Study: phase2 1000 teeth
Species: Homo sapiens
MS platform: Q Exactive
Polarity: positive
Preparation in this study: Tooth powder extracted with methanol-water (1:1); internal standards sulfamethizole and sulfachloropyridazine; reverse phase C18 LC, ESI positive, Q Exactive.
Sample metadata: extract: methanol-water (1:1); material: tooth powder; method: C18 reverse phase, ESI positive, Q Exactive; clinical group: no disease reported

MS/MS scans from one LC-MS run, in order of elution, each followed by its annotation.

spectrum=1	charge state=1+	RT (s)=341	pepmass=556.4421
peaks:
89.0599  10.15% [C4H9O2+]
97.1014  5.33% [C7H13+]
106.0652  2.43%
132.0445  10.91%
133.0860  7.64% [C6H13O3+]
134.0602  4.75%
146.0602  100.00%
174.0538  2.45%
175.0631  2.19%
177.1122  2.78%
202.1594  6.80% [C14H20N+]
212.1439  3.71%
213.0916  7.02%
230.1543  40.36% [C15H20NO+]
258.1491  55.12%
371.2272  3.28%
514.2958  16.52%
Assignment: Composition C28H62NO9+; not identified further. Class: Organooxygen compounds. (p = 0.93)

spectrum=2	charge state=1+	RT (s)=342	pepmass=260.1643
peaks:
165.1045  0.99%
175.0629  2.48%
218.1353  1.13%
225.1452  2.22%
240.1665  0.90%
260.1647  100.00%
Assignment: Not annotated.

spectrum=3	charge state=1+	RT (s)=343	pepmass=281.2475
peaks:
81.0702  81.84% [C6H9+]
83.0858  83.30% [C6H11+]
85.1014  24.06% [C6H13+]
93.0701  20.36% [C7H9+]
95.0857  100.00% [C7H11+]
97.1013  74.32% [C7H13+]
99.0805  52.20% [C6H11O+]
107.0856  28.32% [C8H11+]
109.1014  53.81% [C8H13+]
111.1170  24.19% [C8H15+]
113.0963  18.27% [C7H13O+]
121.1014  28.20% [C9H13+]
123.1170  36.04% [C9H15+]
133.0651  26.22%
133.1015  21.68% [C10H13+]
135.1167  21.31% [C10H15+]
147.1170  21.72% [C11H15+]
281.2473  47.61% [precursor]
Assignment: Composition C18H33O2+; not identified further. Class: Fatty Acyls. (p = 1.00)

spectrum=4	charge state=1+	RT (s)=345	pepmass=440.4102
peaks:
81.0702  2.27%
84.0810  3.45% [C5H10N+]
85.0650  5.29% [C5H9O+]
102.0915  16.61% [C5H12NO+]
123.1170  3.26% [C9H15+]
283.2633  51.07% [C18H35O2+]
300.2898  10.25% [C18H38NO2+]
340.3217  69.73% [C21H42NO2+]
440.4106  100.00% [precursor]
Assignment: Likely formula C27H53NO3 ([M+H]+, ion C27H54NO3+). Class: Fatty Acyls. (p = 0.98).
Possible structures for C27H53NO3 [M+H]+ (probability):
- CCCCCCCCCCCCCCCC(=O)OCCN1C(C)(C)CC(O)CC1(C)C (in silico): 20%
- not listed: 80%

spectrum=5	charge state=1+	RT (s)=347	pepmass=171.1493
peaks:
83.0860  7.95% [C6H11+ loss of C3H8N2O]
84.0443  1.68%
84.0810  1.39%
86.0603  3.54% [C4H8NO+ loss of C5H11N]
86.0966  1.60%
88.9529  5.08%
89.0712  59.28% [C3H9N2O+ loss of C6H10]
98.0602  1.77%
100.1122  5.41% [C6H14N+ loss of C3H5NO]
125.0961  1.28%
126.0551  6.59%
129.1025  1.60%
141.0698  1.61%
143.0853  3.78%
147.9695  3.25%
156.0936  29.59%
171.1494  100.00% [precursor]
Assignment: Likely formula C9H18N2O ([M+H]+, ion C9H19N2O+). (p = 0.95).
Possible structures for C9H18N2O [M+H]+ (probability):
- 2-amino-N-cyclohexylpropanamide, CC(N)C(=O)NC1CCCCC1: 10%
- not listed: 90%

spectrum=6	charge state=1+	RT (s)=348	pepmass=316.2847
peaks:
81.0702  35.35% [C6H9+]
83.0858  28.83% [C6H11+]
95.0857  22.05% [C7H11+]
97.1014  34.55% [C7H13+]
102.0915  12.52%
107.0856  11.80% [C8H11+]
109.1014  19.70% [C8H13+]
111.1170  19.92% [C8H15+]
123.1170  26.61% [C9H15+]
133.1014  12.82% [C10H13+]
141.1276  44.12% [C9H17O+]
147.1171  8.15% [C11H15+]
161.1327  9.59% [C12H17+]
245.2266  28.86% [C18H29+ loss of H9NO3]
253.2527  13.82% [C17H33O+ loss of CH5NO2]
263.2371  31.10% [C18H31O+ loss of 2 H2O + NH3]
281.2475  15.67% [C18H33O2+ loss of H2O + NH3]
299.2581  100.00% [C18H35O3+ loss of NH3]
Assignment: Composition C18H38NO3+; not identified further. Class: Fatty Acyls. (p = 1.00)

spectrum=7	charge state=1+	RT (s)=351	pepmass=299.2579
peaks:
81.0701  94.43% [C6H9+]
83.0858  56.20% [C6H11+]
85.1014  26.32% [C6H13+]
93.0700  15.00% [C7H9+]
95.0856  100.00% [C7H11+]
97.1013  62.79% [C7H13+]
109.1014  52.64% [C8H13+]
111.1169  29.47% [C8H15+]
121.1016  20.80% [C9H13+]
123.1171  27.95% [C9H15+]
133.1013  24.06% [C10H13+]
135.1170  14.64% [C10H15+]
137.1329  19.67% [C10H17+]
149.1330  16.60% [C11H17+]
155.1432  58.79% [C10H19O+]
161.1328  18.69% [C12H17+]
245.2267  46.56% [C18H29+ loss of 3 H2O]
263.2374  31.59% [C18H31O+ loss of 2 H2O]
Assignment: Composition C18H35O3+; not identified further. (p = 1.00)

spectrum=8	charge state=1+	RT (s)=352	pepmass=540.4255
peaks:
81.0702  12.28% [C6H9+]
84.0810  5.33% [C5H10N+]
95.0859  2.56%
102.0915  24.57% [C5H12NO+]
123.1170  28.96% [C9H15+]
283.2632  52.78% [C18H35O2+]
300.2896  2.50%
340.3217  100.00% [C21H42NO2+]
366.3373  4.20% [C23H44NO2+]
540.4266  51.17% [precursor]
Assignment: Composition C31H58NO6+; not identified further. Class: Fatty Acyls. (p = 0.99)

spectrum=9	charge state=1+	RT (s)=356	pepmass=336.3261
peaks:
81.0702  86.43% [C6H9+]
83.0858  54.64% [C6H11+]
93.0701  20.52% [C7H9+]
95.0857  100.00% [C7H11+]
97.1013  55.52% [C7H13+]
107.0857  22.50% [C8H11+]
109.1014  72.56% [C8H13+]
111.1170  23.54% [C8H15+]
121.1014  37.70% [C9H13+]
123.1170  40.72% [C9H15+]
133.1014  26.56% [C10H13+]
135.1169  30.88% [C10H15+]
137.1326  18.82% [C10H17+]
147.1171  23.85% [C11H15+]
161.1328  22.02% [C12H17+]
301.2891  58.74% [C22H37+ loss of H2O + NH3]
319.2999  88.23% [C22H39O+ loss of NH3]
336.3263  44.75% [precursor]
Assignment: Likely formula C22H41NO ([M+H]+, ion C22H42NO+). (p = 0.95)

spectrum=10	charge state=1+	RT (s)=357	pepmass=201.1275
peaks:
113.0602  5.83%
114.0551  9.05%
116.8821  4.56%
119.0859  6.50% [C9H11+ loss of C5H6O]
128.1446  6.13%
131.9744  8.27%
139.1228  4.53%
159.1170  86.67% [C12H15+ loss of C2H2O]
173.1326  27.81% [C13H17+ loss of CO]
186.1035  35.23% [C13H14O+•]
201.1273  100.00% [precursor]
Assignment: Composition C14H17O+; not identified further. (p = 0.99)

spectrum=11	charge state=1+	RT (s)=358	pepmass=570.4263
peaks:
87.0442  4.29% [C4H7O2+]
89.0598  100.00%
107.0491  2.33%
133.0860  72.75%
149.0599  3.92%
163.1119  3.24%
177.1123  24.27%
181.0973  46.41% [C9H13N2O2+]
219.1747  7.64% [C15H23O+]
221.1388  3.48%
237.1600  38.72% [C13H21N2O2+]
283.1747  4.47%
327.2014  3.27%
329.1496  24.39% [C18H21N2O4+]
371.2280  31.71%
385.2126  24.65% [C22H29N2O4+]
441.2751  34.67% [C26H37N2O4+]
497.3376  3.32%
Assignment: Antioxidant 1024, CC(C)(C)c1cc(CCC(=O)NNC(=O)CCc2cc(C(C)(C)C)c(O)c(C(C)(C)C)c2)cc(C(C)(C)C)c1O; C34H52N2O4, [M+NH4]+. No standard was run. (p = 0.92).
Possible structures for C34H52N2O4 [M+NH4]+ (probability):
- Antioxidant 1024, CC(C)(C)c1cc(CCC(=O)NNC(=O)CCc2cc(C(C)(C)C)c(O)c(C(C)(C)C)c2)cc(C(C)(C)C)c1O: 92%
- not listed: 8%

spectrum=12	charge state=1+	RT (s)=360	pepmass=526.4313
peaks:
87.0442  3.34%
89.0598  100.00%
133.0861  80.37%
177.1124  21.37%
195.1229  2.05%
221.1386  3.24%
239.1491  4.76% [C10H23O6+]
283.1750  4.65% [C12H27O7+]
327.2015  49.27% [C14H31O8+]
Assignment: Likely formula C27H56O8 ([M+NH4]+, ion C27H60NO8+). Class: Organooxygen compounds. (p = 0.99).
Possible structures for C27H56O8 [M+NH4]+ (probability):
- CCCCCCCCCCCCCOCCOCCOCCOCCOCCOCCOCCO: 19%
- CCCCCCCCCCCC(C)OCCOCCOCCOCCOCCOCCOCCO (in silico): 10%
- not listed: 71%

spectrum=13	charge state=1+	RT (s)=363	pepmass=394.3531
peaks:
89.0599  71.53%
107.0704  6.87% [C4H11O3+]
133.0861  42.80%
151.0967  7.52% [C6H15O4+]
177.1124  8.12%
195.1229  100.00% [C8H19O5+]
Assignment: Likely formula C21H44O5 ([M+NH4]+, ion C21H48NO5+). Class: Organooxygen compounds. (p = 0.98).
Possible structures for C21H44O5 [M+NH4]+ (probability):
- 2-[2-[2-(2-tridecoxyethoxy)ethoxy]ethoxy]ethanol, CCCCCCCCCCCCCOCCOCCOCCOCCO: 13%
- 2-[2-[2-(2-tridecan-7-yloxyethoxy)ethoxy]ethoxy]ethanol, CCCCCCC(CCCCCC)OCCOCCOCCOCCO: 6%
- CCCCCCCCCCCC(C)OCCOCCOCCOCCO (in silico): 4%
- not listed: 77%

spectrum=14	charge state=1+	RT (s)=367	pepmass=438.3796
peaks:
83.0858  2.56%
85.1014  15.58% [C6H13+]
89.0599  100.00%
97.1013  2.66%
107.0705  2.31%
111.1171  2.27%
117.0911  2.29%
133.0861  53.37%
151.0966  3.99%
177.1124  11.23%
195.1230  3.37%
239.1494  26.37% [C10H23O6+]
271.2629  3.40%
421.3531  25.78% [C23H49O6+ loss of NH3]
Assignment: Likely formula C23H48O6 ([M+NH4]+, ion C23H52NO6+). Class: Organooxygen compounds. (p = 0.99).
Possible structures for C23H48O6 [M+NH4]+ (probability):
- 2-[2-[2-[2-(2-tridecoxyethoxy)ethoxy]ethoxy]ethoxy]ethanol, CCCCCCCCCCCCCOCCOCCOCCOCCOCCO: 30%
- not listed: 70%

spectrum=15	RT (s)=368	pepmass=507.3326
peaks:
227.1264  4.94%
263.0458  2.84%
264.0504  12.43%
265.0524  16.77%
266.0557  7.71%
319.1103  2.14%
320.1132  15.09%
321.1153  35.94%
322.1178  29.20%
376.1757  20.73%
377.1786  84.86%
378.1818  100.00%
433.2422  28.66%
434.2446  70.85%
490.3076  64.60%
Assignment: No annotation.

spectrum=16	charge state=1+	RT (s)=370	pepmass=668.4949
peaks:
89.0599  11.90% [C4H9O2+]
119.0857  12.62% [C9H11+]
133.0861  7.50% [C6H13O3+]
281.2477  100.00% [C18H33O2+]
Assignment: Likely formula C34H66O11 ([M+NH4]+, ion C34H70NO11+). (p = 0.96)

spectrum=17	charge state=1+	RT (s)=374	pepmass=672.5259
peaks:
87.0442  6.90% [C4H7O2+]
89.0599  100.00% [C4H9O2+]
107.0703  3.13%
131.0706  2.98%
133.0861  73.93% [C6H13O3+]
175.0965  2.54%
177.1123  20.97% [C8H17O4+]
221.1389  3.31%
283.1757  2.18%
459.2801  15.83% [C20H43O11+]
Assignment: Likely formula C34H70O11 ([M+NH4]+, ion C34H74NO11+). Class: Organooxygen compounds. (p = 0.93).
Possible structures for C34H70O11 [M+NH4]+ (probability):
- CCCCCCCCCCCCCCOCCOCCOCCOCCOCCOCCOCCOCCOCCOCCO: 28%
- CCCCCCCCCCCCC(C)OCCOCCOCCOCCOCCOCCOCCOCCOCCOCCO (in silico): 5%
- not listed: 67%

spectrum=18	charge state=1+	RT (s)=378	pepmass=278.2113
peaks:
151.0629  23.17% [C8H9NO2+•]
166.0864  73.10% [C9H12NO2+]
278.2114  100.00% [precursor]
Assignment: 2-Ethylhexyl 4-(dimethylamino)benzoate, CCCCC(CC)COC(=O)c1ccc(N(C)C)cc1; C17H27NO2, [M+H]+. No standard was run. Class: Benzene and substituted derivatives. (p = 0.93).
Possible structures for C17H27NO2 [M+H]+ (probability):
- 2-Ethylhexyl 4-(dimethylamino)benzoate, CCCCC(CC)COC(=O)c1ccc(N(C)C)cc1: 93%
- not listed: 7%

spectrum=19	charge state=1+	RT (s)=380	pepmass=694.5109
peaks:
81.0701  10.55% [C6H9+]
83.0857  2.64%
89.0599  19.01% [C4H9O2+]
95.0856  10.49% [C7H11+]
109.1015  7.22% [C8H13+]
123.1167  3.25%
133.0861  10.93% [C6H13O3+]
177.1122  2.91%
307.2631  100.00% [C20H35O2+]
Assignment: Likely formula C36H68O11 ([M+NH4]+, ion C36H72NO11+). Class: Fatty Acyls. (p = 0.93).
Possible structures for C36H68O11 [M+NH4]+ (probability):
- CCCCCC=CCC=CCCCCCCCC(=O)OCCOCCOCCOCCOCCOCCOCCOCCOCCO (in silico): 22%
- not listed: 78%

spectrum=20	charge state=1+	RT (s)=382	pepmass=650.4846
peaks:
81.0701  12.05% [C6H9+]
83.0858  2.15%
89.0599  14.42%
93.0700  2.82%
95.0856  13.64% [C7H11+]
107.0855  2.39%
109.1014  6.95% [C8H13+]
121.1013  2.17%
123.1172  2.99%
133.0860  8.53%
177.1123  2.58%
307.2631  100.00% [C20H35O2+]
Assignment: Likely formula C34H64O10 ([M+NH4]+, ion C34H68NO10+). Class: Fatty Acyls. (p = 0.94).
Possible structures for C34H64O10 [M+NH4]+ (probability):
- CCCCCC=CCC=CCCCCCCCC(=O)OCCOCCOCCOCCOCCOCCOCCOCCO (in silico): 19%
- not listed: 81%
